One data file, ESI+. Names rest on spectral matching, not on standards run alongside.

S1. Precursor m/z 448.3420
	72.0813: 4 C4H10N+
	84.0445: 4 C4H6NO+
	100.0757: 5 C5H10NO+
	102.0549: 4
	118.0858: 3
	128.0705: 8 C6H10NO2+
	130.0650: 9 C9H8N+
	158.0598: 4
	161.1325: 6 C12H17+
	175.0864: 5
	255.2102: 4 C19H27+
	273.2213: 8 C19H29O+
	286.1189: 4
	314.1138: 8
	430.3316: 100 C27H44NO3+
	431.3346: 12
	448.3418: 23 precursor
ID: The ion is C27H46NO4+. Confidence 1.00. Retention time: 6.5 min. Energy setting: 30.

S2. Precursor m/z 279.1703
	86.0965: 12 C5H12N+
	120.0807: 100 C8H10N+
	121.0841: 3
	132.1018: 3 C6H14NO2+
	149.0234: 5
	279.1704: 8 precursor
ID: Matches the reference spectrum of H-Phe-Leu-OH. Formula C15H22N2O3, ion [M+H]+, structure CC(C)CC(NC(=O)C(N)Cc1ccccc1)C(=O)O. Ambiguous: Phenylalanylisoleucine (CCC(C)C(NC(=O)C(N)Cc1ccccc1)C(=O)O) fits too. Retention time: 6.7 min. Energy setting: 30.

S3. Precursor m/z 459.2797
	86.0966: 3
	87.0441: 14 C4H7O2+
	89.0597: 100 C4H9O2+
	103.0389: 43 C4H7O3+
	107.0701: 3
	131.0703: 4
	133.0858: 56
	147.0652: 4
	177.1121: 18 C8H17O4+
	235.1176: 4
	443.2131: 7
	459.2804: 12 precursor
ID: The ion is C20H43O11+. Likely class: Organooxygen compounds. Confidence 0.98. Retention time: 6.4 min. Energy setting: 30.

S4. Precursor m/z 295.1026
	57.0341: 51 C3H5O+
	61.0290: 16 C2H5O2+
	68.0311: 20
	68.0351: 7
	69.0340: 35 C4H5O+
	73.0289: 100 C3H5O2+
	84.0809: 8
	85.0286: 47 C4H5O2+
	86.0965: 7
	87.0442: 15 C4H7O2+
	97.0284: 56 C5H5O2+
	115.0389: 70 C5H7O3+
	116.0708: 4
	120.0801: 5
	127.0387: 14 C6H7O3+
	133.0494: 24 C5H9O4+
	145.0493: 14 C6H9O4+
	223.0588: 4
ID: The ion is C11H19O9+. Confidence 1.00. Retention time: 6.5 min. Energy setting: 30.
Candidates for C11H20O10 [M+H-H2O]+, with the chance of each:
- Vicianose, OC1COC(OCC2OC(O)C(O)C(O)C2O)C(O)C1O (15%)
- O=CC(O)C(O)C(O)COC1OC(CO)C(O)C(O)C1O (3%)
- something else (82%)

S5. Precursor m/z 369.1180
	117.0543: 3
	149.0598: 3 C9H9O2+
	163.0389: 8 C9H7O3+ caffeoyl acylium
	177.0546: 100 C10H9O3+
	178.0578: 4
ID: Putatively Methyl chlorogenate (C17H20O9, [M+H]+): COC(=O)C1(O)CC(O)C(O)C(OC(=O)C=Cc2ccc(O)c(O)c2)C1. Retention time: 6.6 min. Energy setting: 30.

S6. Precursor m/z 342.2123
	59.0498: 3
	70.0655: 12
	86.0967: 6
	87.0441: 100 C4H7O2+
	89.0597: 10 C4H9O2+
	103.0386: 5 C4H7O3+
	117.0545: 5 C5H9O3+
	133.0859: 5
	229.1550: 11
	265.0854: 11
	297.1119: 5
	325.1858: 17 C14H29O8+
ID: C14H32NO8+; most likely C14H28O8 as [M+NH4]+. No structure assigned. Confidence 0.95. Retention time: 6.5 min. Energy setting: 30.
Candidates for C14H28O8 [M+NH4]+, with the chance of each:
- COCCOCCOCCOCCOCCOCC(=O)OC (19%)
- formylmethyl hexaethylene glycol, O=CCOCCOCCOCCOCCOCCOCCO (4%)
- COC(=O)CCOCCOCCOCCOCCOCCO (4%)
- something else (73%)

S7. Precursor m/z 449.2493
	70.0653: 6 C4H8N+
	81.0337: 6 C5H5O+
	86.0965: 21 C5H12N+
	112.0393: 7 C5H6NO2+
	128.1066: 34 C7H14NO+
	188.0918: 6 C8H14NO4+
	194.1174: 7 C11H16NO2+
	214.1447: 5 C11H20NO3+
	226.1435: 6 C12H20NO3+
	272.1492: 22 C13H22NO5+
	274.2243: 6
	287.1957: 9 C14H27N2O4+
	365.2085: 8 C19H29N2O5+
	413.2276: 55 C20H33N2O7+
	431.2383: 100 C20H35N2O8+
	431.3279: 22
	432.2410: 9
	449.2469: 5 precursor
ID: Best formula C20H36N2O9 as [M+H]+; not identified further. Retention time: 6.7 min. Energy setting: 30.

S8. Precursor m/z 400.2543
	57.0342: 7 C3H5O+
	70.0656: 3
	73.0288: 5 C3H5O2+
	84.0810: 4
	86.0966: 6
	87.0441: 6 C4H7O2+
	89.0598: 23 C4H9O2+
	101.0597: 100 C5H9O2+
	133.0859: 12
	145.0854: 8 C7H13O3+
	177.1124: 4
	233.1391: 5
	327.2017: 3
	365.2169: 6 C17H33O8+
	400.2557: 13 precursor
ID: C17H38NO9+; most likely C17H34O9 as [M+NH4]+. No structure assigned. Confidence 0.98. Retention time: 6.4 min. Energy setting: 30.
Candidates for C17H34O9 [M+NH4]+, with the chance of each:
- OCCOCCOCCOCCOCCOCCOCCOCC1CO1 (8%)
- CCC(=O)OCCOCCOCCOCCOCCOCCOCCO (in silico) (6%)
- CCOC(=O)CCOCCOCCOCCOCCOCCOCCO (4%)
- O=CCCOCCOCCOCCOCCOCCOCCOCCO (in silico) (4%)
- CC(=O)COCCOCCOCCOCCOCCOCCOCCO (in silico) (3%)
- something else (75%)

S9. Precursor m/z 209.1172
	69.0703: 12 C5H9+
	71.0496: 20 C4H7O+
	79.0545: 20 C6H7+
	91.0540: 7 C7H7+
	93.0698: 21 C7H9+
	105.0698: 14 C8H9+
	107.0490: 10 C7H7O+
	107.0854: 35 C8H11+
	121.0647: 32 C8H9O+
	121.1011: 22 C9H13+
	131.0854: 100 C10H11+
	145.1011: 35 C11H13+
	149.0961: 75 C10H13O+
	153.0547: 12 C8H9O3+
	163.1117: 31 C11H15O+
	165.0907: 6 C10H13O2+
	191.1064: 39 C12H15O2+
	209.1171: 62 precursor
ID: The ion is C12H17O3+. Confidence 1.00. Retention time: 6.6 min. Energy setting: 30.

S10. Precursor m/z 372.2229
	59.0497: 32 C3H7O+
	73.0289: 3
	84.0809: 10
	86.0966: 7
	87.0441: 12 C4H7O2+
	89.0597: 47 C4H9O2+
	103.0389: 4 C4H7O3+
	103.0750: 4 C5H11O2+
	117.0545: 100 C5H9O3+
	120.0806: 22
	129.1019: 8
	133.0857: 30
	161.0805: 9 C7H13O4+
	177.1116: 9 C8H17O4+
	249.1329: 3
	355.1958: 43 C15H31O9+
	355.2318: 4
	372.2240: 7 precursor
ID: The ion is C15H34NO9+. Likely class: Carboxylic acids and derivatives. Confidence 1.00. Retention time: 6.6 min. Energy setting: 30.

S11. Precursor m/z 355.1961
	59.0497: 4 C3H7O+
	70.0657: 3
	73.0289: 99 C3H5O2+
	87.0442: 6 C4H7O2+
	88.0758: 4
	89.0598: 100 C4H9O2+
	117.0545: 11 C5H9O3+
	133.0858: 61
	177.1121: 15 C8H17O4+
	239.1487: 4
	327.2014: 20 C14H31O8+
	355.1929: 5 precursor
ID: C15H31O9+; most likely C15H30O9 as [M+H]+. No structure assigned. Likely class: Carboxylic acids and derivatives. Confidence 0.97. Retention time: 6.5 min. Energy setting: 30.
Candidates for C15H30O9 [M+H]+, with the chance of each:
- O=COCCOCCOCCOCCOCCOCCOCCO (in silico) (22%)
- something else (78%)

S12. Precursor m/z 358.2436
	59.0498: 96 C3H7O+
	86.0965: 27
	87.0441: 5 C4H7O2+
	89.0598: 84 C4H9O2+
	103.0753: 93 C5H11O2+
	116.0704: 5
	132.1020: 4
	133.0857: 41
	147.1018: 34 C7H15O3+
	155.1181: 8
	177.1119: 13 C8H17O4+
	183.1130: 5
	200.1391: 24
	228.1347: 11
	297.1909: 4 C13H29O7+
	341.2170: 100 C15H33O8+
	342.2179: 5
	358.2446: 16 precursor
ID: The ion is C15H36NO8+. Likely class: Organooxygen compounds. Confidence 1.00. Retention time: 6.4 min. Energy setting: 30.

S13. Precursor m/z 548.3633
	59.0497: 4
	68.0354: 4
	68.0394: 8
	87.0441: 17 C4H7O2+
	89.0597: 100 C4H9O2+
	103.0389: 54 C4H7O3+
	131.0698: 5 C6H11O3+
	133.0856: 60
	147.0650: 9 C6H11O4+
	177.1118: 19 C8H17O4+
	191.0913: 6 C8H15O5+
	221.1383: 4 C10H21O5+
	235.1172: 5 C10H19O6+
	503.3060: 45 C22H47O12+
	504.3094: 6
	513.2515: 5
	531.2634: 6
	548.3636: 73 precursor
ID: C24H54NO12+; most likely C24H50O12 as [M+NH4]+. No structure assigned. Likely class: Organooxygen compounds. Confidence 0.92. Retention time: 6.7 min. Energy setting: 30.

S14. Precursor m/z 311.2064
	59.0497: 29 C3H7O+
	86.0965: 4
	87.0441: 7 C4H7O2+
	89.0598: 100 C4H9O2+
	103.0754: 6 C5H11O2+
	133.0858: 27
	147.1015: 4
	177.1127: 13 C8H17O4+
	195.1222: 10 C8H19O5+
	235.1535: 4 C11H23O5+
	253.1645: 10 C11H25O6+
	311.2060: 5 precursor
ID: C14H31O7+; most likely C14H30O7 as [M+H]+. No structure assigned. Likely class: Organooxygen compounds. Confidence 0.97. Retention time: 6.4 min. Energy setting: 30.
Candidates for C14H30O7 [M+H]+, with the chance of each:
- CC(O)COC(C)COCCOCCOCCOCCO (in silico) (8%)
- CC(CO)OCC(C)OCCOCCOCCOCCO (in silico) (7%)
- CC(O)COCCOCCOCCOCCOCC(C)O (in silico) (3%)
- something else (82%)

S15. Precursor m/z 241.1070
	69.0340: 63 C4H5O+
	81.0337: 27 C5H5O+
	89.0542: 21
	97.0284: 30 C5H5O2+
	117.0697: 100 C9H9+
	142.1363: 20
	144.0011: 23
	149.0971: 25 C10H13O+
	163.0751: 48 C10H11O2+
	177.0910: 47 C11H13O2+
	186.8806: 21
	195.1009: 49 C11H15O3+
	208.8839: 26
ID: Best ion formula, uncertain: C12H17O5+. Confidence 0.89. Retention time: 6.6 min. Energy setting: 30.

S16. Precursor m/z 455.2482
	59.0497: 7 C3H7O+
	73.0290: 5 C3H5O2+
	86.0966: 4
	87.0441: 52 C4H7O2+
	89.0598: 98 C4H9O2+
	103.0389: 100 C4H7O3+
	103.0755: 5 C5H11O2+
	121.0861: 3
	131.0703: 15 C6H11O3+
	133.0858: 52
	147.0652: 17 C6H11O4+
	163.0967: 5 C7H15O4+
	175.0966: 6 C8H15O4+
	177.1122: 13 C8H17O4+
	191.0912: 11 C8H15O5+
	207.1229: 4 C9H19O5+
ID: The ion is C20H39O11+. Confidence 0.99. Retention time: 6.5 min. Energy setting: 30.
Candidates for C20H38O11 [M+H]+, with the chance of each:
- O=C1COCCOCCOCCOCCOCCOCCOCCOCCOCCO1 (in silico) (13%)
- COC(=O)CCOCCOCCOCCOCCOCCOCCOCCC(=O)OC (9%)
- something else (78%)

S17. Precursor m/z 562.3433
	68.0309: 24
	70.0658: 11
	72.0811: 4
	86.0965: 8
	87.0442: 78 C4H7O2+
	89.0597: 51 C4H9O2+
	103.0388: 32 C4H7O3+
	113.0599: 9 C6H9O2+
	131.0708: 8 C6H11O3+
	133.0859: 30
	147.0652: 5 C6H11O4+
	175.0963: 6 C8H15O4+
	177.1118: 10 C8H17O4+
	191.0913: 7 C8H15O5+
	215.2403: 4
	499.2722: 8
	517.2881: 7
	562.3444: 100 precursor
ID: C24H52NO13+; most likely C24H48O13 as [M+NH4]+. No structure assigned. Confidence 0.94. Retention time: 6.7 min. Energy setting: 30.
Candidates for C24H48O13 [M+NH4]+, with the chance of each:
- CCOC(=O)COCCOCCOCCOCCOCCOCCOCCOCCOCCOCCO (in silico) (19%)
- COC(=O)CCOCCOCCOCCOCCOCCOCCOCCOCCOCCOCCO (3%)
- something else (78%)

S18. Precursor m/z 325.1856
	59.0497: 7 C3H7O+
	87.0441: 100 C4H7O2+
	89.0596: 14 C4H9O2+
	103.0389: 10 C4H7O3+
	133.0858: 6
ID: C14H29O8+; most likely C14H28O8 as [M+H]+. No structure assigned. Confidence 0.99. Retention time: 6.6 min. Energy setting: 30.
Candidates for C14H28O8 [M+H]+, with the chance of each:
- formylmethyl hexaethylene glycol, O=CCOCCOCCOCCOCCOCCOCCO (18%)
- CCOC(=O)COCCOCCOCCOCCOCCO (4%)
- something else (78%)

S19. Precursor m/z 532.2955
	59.0497: 19 C3H7O+
	70.0655: 16
	76.0395: 7
	85.0284: 12 C4H5O2+
	86.0966: 58
	87.0440: 100 C4H7O2+
	89.0598: 29 C4H9O2+
	103.0388: 88 C4H7O3+
	116.0700: 14
	131.0708: 12 C6H11O3+
	133.0855: 27
	147.0663: 13
	177.1111: 9
	199.1802: 12
	235.1174: 11 C10H19O6+
	478.0319: 8
	532.2953: 98 precursor
ID: The ion is C22H46NO13+. Confidence 0.93. Retention time: 6.5 min. Energy setting: 30.

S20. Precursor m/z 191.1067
	91.0543: 4 C7H7+
	93.0697: 3
	105.0699: 7 C8H9+
	116.9663: 6
	117.0697: 4
	119.0856: 3
	131.0855: 100 C10H11+
	139.9822: 8
	145.1012: 40 C11H13+
	146.0600: 8
	147.0802: 3
	149.0961: 11 C10H13O+
	163.0748: 3
	163.1116: 5 C11H15O+
	167.9774: 10
	173.0958: 5 C12H13O+
	191.1065: 42 precursor
ID: The ion is C12H15O2+. May be an in-source fragment. Confidence 1.00. Retention time: 6.4 min. Energy setting: 30.

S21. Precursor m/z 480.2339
	86.0966: 37 C5H12N+
	96.0443: 26 C5H6NO+
	98.0964: 11 C6H12N+
	130.0651: 15 C9H8N+
	164.1071: 47 C10H14NO+
	188.0704: 26 C11H10NO2+
	196.1332: 10 C11H18NO2+
	205.0973: 11 C11H13N2O2+
	212.1280: 28 C11H18NO3+
	230.1388: 41 C11H20NO4+
	239.1394: 11 C12H19N2O3+
	283.1076: 14
	318.1797: 10
	396.1917: 100 C22H26N3O4+
	426.2020: 30 C23H28N3O5+
	444.2127: 82 C23H30N3O6+
	462.2233: 34 C23H32N3O7+
	480.2333: 55 precursor
ID: C23H34N3O8+; most likely C23H33N3O8 as [M+H]+. No structure assigned. Likely class: Carboxylic acids and derivatives. Confidence 0.92. Retention time: 6.5 min. Energy setting: 30.
Candidates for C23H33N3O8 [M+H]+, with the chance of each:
- CC(C)CC(NCC(=O)C(O)C(O)C(O)CO)C(=O)NC(Cc1c[nH]c2ccccc12)C(=O)O (in silico) (15%)
- CCC(C)C(NCC(=O)C(O)C(O)C(O)CO)C(=O)NC(Cc1c[nH]c2ccccc12)C(=O)O (in silico) (4%)
- something else (81%)

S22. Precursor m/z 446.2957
	59.0497: 6 C3H7O+
	86.0965: 6
	87.0440: 15 C4H7O2+
	89.0597: 100 C4H9O2+
	103.0751: 4
	131.0696: 4
	133.0857: 54
	175.0959: 4
	177.1119: 22 C8H17O4+
	221.1378: 4 C10H21O5+
	371.2265: 23 C16H35O9+
	428.3152: 8
	429.2698: 37 C19H41O10+
	430.2718: 5
	446.2917: 9 precursor
ID: C19H44NO10+; most likely C19H40O10 as [M+NH4]+. No structure assigned. Confidence 0.98. Retention time: 6.7 min. Energy setting: 30.
Candidates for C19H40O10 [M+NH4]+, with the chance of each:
- CC(O)COCCOCCOCCOCCOCCOCCOCCOCCO (27%)
- CC(CO)OCCOCCOCCOCCOCCOCCOCCOCCO (in silico) (9%)
- nonaethylene glycol monomethyl ether, COCCOCCOCCOCCOCCOCCOCCOCCOCCO (7%)
- OCCCOCCOCCOCCOCCOCCOCCOCCOCCO (in silico) (4%)
- something else (53%)

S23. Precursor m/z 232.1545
	53.9895: 3
	62.0605: 25 C2H8NO+
	73.0212: 3
	83.0855: 5 C6H11+
	86.0964: 7 C5H12N+
	97.1010: 7 C7H13+
	124.1123: 5 C8H14N+
	125.0955: 3
	174.0941: 3
	174.1276: 55
	196.1331: 50 C11H18NO2+
	197.1158: 3
	197.1363: 4
	214.1437: 100 C11H20NO3+
	215.1468: 6
ID: The ion is C11H22NO4+. Confidence 1.00. Retention time: 6.3 min. Energy setting: 30.

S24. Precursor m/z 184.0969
	96.0808: 5 C6H10N+
	105.0338: 4
	110.0601: 11 C6H8NO+
	122.0961: 5 C8H12N+
	124.0756: 100 C7H10NO+
	138.0913: 25 C8H12NO+
	166.0861: 32 C9H12NO2+
	184.0968: 63 precursor
ID: C9H14NO3+; most likely C9H13NO3 as [M+H]+. No structure assigned. Confidence 0.91. Retention time: 6.4 min. Energy setting: 30.
Candidates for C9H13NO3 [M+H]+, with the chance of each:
- CC1(C)OC(=O)C2C(=O)NCCC21 (7%)
- O=C(O)CC12CCCN1C(=O)CC2 (in silico) (4%)
- something else (89%)

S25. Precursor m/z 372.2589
	59.0498: 28 C3H7O+
	68.0500: 10
	72.0813: 5
	84.0810: 6
	86.0966: 12
	87.0442: 11 C4H7O2+
	89.0597: 100 C4H9O2+
	91.0576: 6
	103.0752: 7 C5H11O2+
	117.0545: 38 C5H9O3+
	120.0809: 6
	133.0858: 53
	177.1118: 13 C8H17O4+
	221.1390: 6
	239.1481: 6 C10H23O6+
	297.1906: 20 C13H29O7+
	355.1945: 11
	355.2325: 47 C16H35O8+
ID: C16H38NO8+; most likely C16H34O8 as [M+NH4]+. No structure assigned. Likely class: Organooxygen compounds. Confidence 0.94. Retention time: 6.7 min. Energy setting: 30.
Candidates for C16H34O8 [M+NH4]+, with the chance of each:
- COCCOCCOCCOCCOCCOCCOCCOC (8%)
- CC(O)COC(C)COCCOCCOCCOCCOCCO (in silico) (6%)
- OCCCOCCOCCOCCOCCOCCOCCCO (4%)
- something else (82%)

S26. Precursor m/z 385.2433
	59.0498: 9 C3H7O+
	68.0323: 4
	73.0288: 9 C3H5O2+
	87.0441: 12 C4H7O2+
	89.0598: 100 C4H9O2+
	103.0391: 6 C4H7O3+
	103.0754: 4
	107.0702: 3
	131.0701: 3
	133.0859: 56
	177.1122: 15 C8H17O4+
	327.2014: 9 C14H31O8+
	385.2461: 8 precursor
ID: C17H37O9+; most likely C17H36O9 as [M+H]+. No structure assigned. Likely class: Organooxygen compounds. Confidence 0.95. Retention time: 6.4 min. Energy setting: 30.
Candidates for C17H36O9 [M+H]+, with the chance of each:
- COCCOCCOCCOCCOCCOCCOCCOCCO (15%)
- CC(CO)OCCOCCOCCOCCOCCOCCOCCO (in silico) (8%)
- CC(O)COCCOCCOCCOCCOCCOCCOCCO (5%)
- OCCCOCCOCCOCCOCCOCCOCCOCCO (in silico) (3%)
- something else (69%)

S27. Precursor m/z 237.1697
	57.0341: 5 C3H5O+
	57.0706: 3
	59.0498: 100 C3H7O+
	67.9632: 11
	67.9673: 9
	84.0811: 4
	87.0442: 3
	103.0757: 6 C5H11O2+
	117.0910: 11 C6H13O2+
ID: C11H25O5+; most likely C11H24O5 as [M+H]+. No structure assigned. Confidence 0.95. Retention time: 6.5 min. Energy setting: 30.

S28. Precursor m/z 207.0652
	59.0497: 5
	80.8897: 5
	84.0811: 7
	91.0544: 34 C7H7+ benzyl/tropylium
	119.0491: 64 C8H7O+
	121.0657: 5
	147.0441: 62 C9H7O2+ coumaroyl acylium
	175.0390: 100 C10H7O3+
	179.0705: 7 C10H11O3+
	192.0419: 12 C10H8O4+•
	207.0652: 52 precursor
ID: Sinapic acid, C11H12O5, [M+H-H2O]+, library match (level 2). SMILES c1(OC)cc(C=CC(=O)O)cc(OC)c1O. Class: Phenylpropanoids and polyketides > Cinnamic acids and derivatives. Retention time: 6.3 min. Energy setting: 30.

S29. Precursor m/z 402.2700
	59.0498: 5 C3H7O+
	86.0965: 6
	87.0441: 10 C4H7O2+
	89.0597: 100 C4H9O2+
	116.0709: 4
	128.1068: 7
	133.0858: 51
	177.1118: 15 C8H17O4+
	327.2014: 19 C14H31O8+
	385.2433: 33 C17H37O9+
ID: C17H40NO9+; most likely C17H36O9 as [M+NH4]+. No structure assigned. Likely class: Organooxygen compounds. Confidence 0.94. Retention time: 6.4 min. Energy setting: 30.
Candidates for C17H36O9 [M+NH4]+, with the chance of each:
- COCCOCCOCCOCCOCCOCCOCCOCCO (23%)
- OCCOCCOCCOCCCOCCOCCOCCOCCO (in silico) (6%)
- OCCOCCOCCCOCCOCCOCCOCCOCCO (in silico) (3%)
- something else (68%)

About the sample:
MS platform: Thermo Scientific Q Exactive Plus
